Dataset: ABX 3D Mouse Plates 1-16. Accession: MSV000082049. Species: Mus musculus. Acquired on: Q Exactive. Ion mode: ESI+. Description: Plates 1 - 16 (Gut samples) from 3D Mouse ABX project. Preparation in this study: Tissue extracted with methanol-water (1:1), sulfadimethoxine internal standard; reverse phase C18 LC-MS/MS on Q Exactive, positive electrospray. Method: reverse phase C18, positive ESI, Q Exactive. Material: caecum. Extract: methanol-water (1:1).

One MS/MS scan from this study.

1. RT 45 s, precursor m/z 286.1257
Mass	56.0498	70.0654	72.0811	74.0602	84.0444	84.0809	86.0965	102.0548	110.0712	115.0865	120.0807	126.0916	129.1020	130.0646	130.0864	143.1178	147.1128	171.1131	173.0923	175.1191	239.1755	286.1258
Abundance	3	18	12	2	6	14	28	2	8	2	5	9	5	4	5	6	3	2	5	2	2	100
label	C3H6N+	C4H8N+	C4H10N+	C3H8NO+	C4H6NO+	C5H10N+	C5H12N+	C4H8NO2+ (C7H13NaO4 lost)	-	-	C8H10N+ (C3H11NaO6 lost)	C7H12NO+ (C4H9NaO5 lost)	-	C9H8N+ (C2H13NaO6 lost)	C6H12NO2+ (C5H9NaO4 lost)	-	-	-	-	-	-	C11H21NNaO6+ (precursor)

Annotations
1 (286.1257): The ion is C11H21NNaO6+. Another ion of the same compound would help confirm this.
